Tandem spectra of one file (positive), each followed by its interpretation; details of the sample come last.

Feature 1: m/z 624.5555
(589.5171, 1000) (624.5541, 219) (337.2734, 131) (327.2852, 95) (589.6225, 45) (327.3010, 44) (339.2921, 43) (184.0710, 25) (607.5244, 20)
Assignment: Ion formula probably C38H74NO5+. RT = 478 s.
Peaks: 337.2734 C21H37O3+ | 589.5171 C38H69O4+ (H2O + NH3 lost) | 624.5541 C38H74NO5+ precursor

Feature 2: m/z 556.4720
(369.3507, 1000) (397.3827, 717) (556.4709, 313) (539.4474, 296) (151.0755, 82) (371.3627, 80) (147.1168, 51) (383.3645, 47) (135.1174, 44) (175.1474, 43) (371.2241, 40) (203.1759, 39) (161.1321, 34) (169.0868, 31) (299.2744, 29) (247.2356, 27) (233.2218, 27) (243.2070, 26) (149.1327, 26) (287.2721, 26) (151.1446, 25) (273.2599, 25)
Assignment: Level 4: C36H62NO3+. RT = 459 s.
Peaks: 135.1174 C10H15+ | 147.1168 C11H15+ | 151.0755 C9H11O2+ | 175.1474 C13H19+ | 369.3507 C27H45+ | 397.3827 C29H49+ | 539.4474 C36H59O3+ (NH3 lost) | 556.4709 C36H62NO3+ precursor

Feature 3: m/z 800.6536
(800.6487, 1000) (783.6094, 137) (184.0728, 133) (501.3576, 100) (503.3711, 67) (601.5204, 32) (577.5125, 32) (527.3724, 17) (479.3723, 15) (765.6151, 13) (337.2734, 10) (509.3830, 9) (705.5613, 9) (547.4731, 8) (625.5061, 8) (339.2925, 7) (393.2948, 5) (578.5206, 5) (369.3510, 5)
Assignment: Lipid: PC O-38:2 (C46H90NO7P, [M+H]+). RT = 479 s.
Peaks: 184.0728 C5H15NO4P+ | 337.2734 C21H37O3+ | 527.3724 C29H54NO5P+• | 547.4731 C35H63O4+ | 705.5613 C43H78O5P+ (C3H13NO2 lost) | 765.6151 C46H86O6P+ (H2O + NH3 lost) | 800.6487 C46H91NO7P+ precursor

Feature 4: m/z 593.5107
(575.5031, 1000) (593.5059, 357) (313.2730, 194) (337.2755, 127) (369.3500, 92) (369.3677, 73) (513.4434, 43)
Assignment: Ion C37H69O5+, likely [M+H]+ of C37H68O5; structure open. Estimated probability 0.98. RT = 462 s.
Peaks: 313.2730 C19H37O3+ | 337.2755 C21H37O3+ | 575.5031 C37H67O4+ (H2O lost)

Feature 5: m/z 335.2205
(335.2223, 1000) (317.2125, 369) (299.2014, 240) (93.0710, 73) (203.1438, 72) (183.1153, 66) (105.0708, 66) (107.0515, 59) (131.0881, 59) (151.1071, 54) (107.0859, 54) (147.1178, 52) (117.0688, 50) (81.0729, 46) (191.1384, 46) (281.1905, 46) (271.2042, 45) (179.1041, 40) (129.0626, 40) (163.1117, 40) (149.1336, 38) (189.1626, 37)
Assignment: The ion is C20H31O4+. Estimated probability 0.99. RT = 470 s.
Peaks: 93.0710 C7H9+ | 105.0708 C8H9+ | 107.0859 C8H11+ | 147.1178 C11H15+ | 149.1336 C11H17+ | 163.1117 C11H15O+ | 203.1438 C14H19O+ | 271.2042 C19H27O+ (CH2O2 + H2O lost) | 281.1905 C20H25O+ (3 H2O lost) | 299.2014 C20H27O2+ (2 H2O lost) | 317.2125 C20H29O3+ (H2O lost) | 335.2223 C20H31O4+ precursor

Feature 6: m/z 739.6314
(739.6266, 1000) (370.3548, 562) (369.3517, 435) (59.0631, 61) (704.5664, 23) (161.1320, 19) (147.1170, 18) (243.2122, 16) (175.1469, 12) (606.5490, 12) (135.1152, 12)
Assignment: No confident match or formula. RT = 517 s

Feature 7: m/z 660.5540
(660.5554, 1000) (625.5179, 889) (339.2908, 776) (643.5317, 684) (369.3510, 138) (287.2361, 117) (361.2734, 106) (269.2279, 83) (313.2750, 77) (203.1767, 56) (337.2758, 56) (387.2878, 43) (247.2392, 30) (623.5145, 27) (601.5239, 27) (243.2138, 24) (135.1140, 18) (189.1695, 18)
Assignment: Lipid: DG 38:5 (C41H70O5, [M+NH4]+). Only the total of carbons and double bonds is known. RT = 462 s.
Peaks: 269.2279 C20H29+ | 287.2361 C20H31O+ | 313.2750 C19H37O3+ | 337.2758 C21H37O3+ | 339.2908 C21H39O3+ | 361.2734 C23H37O3+ | 369.3510 C27H45+ | 387.2878 C25H39O3+ | 625.5179 C41H69O4+ (H2O + NH3 lost) | 643.5317 C41H71O5+ (NH3 lost) | 660.5554 C41H74NO5+ precursor

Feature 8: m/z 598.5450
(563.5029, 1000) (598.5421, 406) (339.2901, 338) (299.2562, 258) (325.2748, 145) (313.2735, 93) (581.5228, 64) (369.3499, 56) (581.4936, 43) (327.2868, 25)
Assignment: Ion C36H72NO5+, likely [M+NH4]+ of C36H68O5; structure open. Estimated probability 1.00. RT = 464 s.
Peaks: 313.2735 C19H37O3+ | 325.2748 C20H37O3+ | 339.2901 C21H39O3+ | 563.5029 C36H67O4+ (H2O + NH3 lost) | 598.5421 C36H72NO5+ precursor

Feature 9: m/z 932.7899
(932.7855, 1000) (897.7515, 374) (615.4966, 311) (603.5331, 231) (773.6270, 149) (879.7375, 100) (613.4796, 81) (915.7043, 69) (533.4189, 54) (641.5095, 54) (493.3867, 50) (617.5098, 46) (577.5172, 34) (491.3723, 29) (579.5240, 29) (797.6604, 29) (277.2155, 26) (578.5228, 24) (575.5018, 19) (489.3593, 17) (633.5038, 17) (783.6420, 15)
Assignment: The ion is C57H106NO8+. Likely class: Glycerolipids. Estimated probability 0.99. RT = 535 s.
Peaks: 277.2155 C18H29O2+ | 489.3593 C30H49O5+ | 491.3723 C30H51O5+ | 533.4189 C33H57O5+ | 575.5018 C37H67O4+ | 577.5172 C37H69O4+ | 603.5331 C39H71O4+ | 615.4966 C39H67O5+ | 773.6270 C48H85O7+ | 897.7515 C57H101O7+ (H2O + NH3 lost) | 932.7855 C57H106NO8+ precursor

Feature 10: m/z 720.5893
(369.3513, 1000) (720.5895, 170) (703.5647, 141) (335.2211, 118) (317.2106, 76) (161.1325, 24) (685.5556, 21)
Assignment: The ion is C45H79NNaO4+. Another ion of the same compound would help confirm this. Estimated probability 0.91. RT = 530 s.
Peaks: 703.5647 C45H76NaO4+ (NH3 lost) | 720.5895 C45H79NNaO4+ precursor

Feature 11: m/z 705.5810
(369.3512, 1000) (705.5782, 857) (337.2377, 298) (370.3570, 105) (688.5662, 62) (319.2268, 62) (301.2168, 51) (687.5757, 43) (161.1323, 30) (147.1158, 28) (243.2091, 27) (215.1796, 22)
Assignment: The ion is C47H77O4+. Likely class: Steroids and steroid derivatives. Estimated probability 0.95. RT = 516 s.
Peaks: 301.2168 C20H29O2+ | 319.2268 C20H31O3+ | 337.2377 C20H33O4+ | 369.3512 C27H45+ | 687.5757 C47H75O3+ (H2O lost) | 705.5782 C47H77O4+ precursor

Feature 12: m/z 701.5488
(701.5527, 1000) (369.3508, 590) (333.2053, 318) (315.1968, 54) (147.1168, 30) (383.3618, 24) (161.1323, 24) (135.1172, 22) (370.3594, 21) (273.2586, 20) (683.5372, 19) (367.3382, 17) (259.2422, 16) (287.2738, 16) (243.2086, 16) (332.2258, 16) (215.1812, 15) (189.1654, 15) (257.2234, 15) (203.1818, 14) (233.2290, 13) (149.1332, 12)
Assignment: Ion C45H74NaO4+, likely [M+Na]+ of C45H74O4; structure open. Another ion of the same compound would help confirm this. Estimated probability 0.92. RT = 503 s.
Peaks: 147.1168 C11H15+ | 161.1323 C12H17+ | 315.1968 C20H27O3+ | 701.5527 C45H74NaO4+ precursor

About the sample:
Source: Rattus norvegicus
Study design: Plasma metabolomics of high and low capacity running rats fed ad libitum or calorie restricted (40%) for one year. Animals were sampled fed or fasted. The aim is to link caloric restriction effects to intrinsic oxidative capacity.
Feeding state: Fed
Treatment: ad libitum feeding
Time: 52 weeks of diet
Genotype: high capacity runner
Material: plasma
Method: reversed phase LC-QTOF
Title: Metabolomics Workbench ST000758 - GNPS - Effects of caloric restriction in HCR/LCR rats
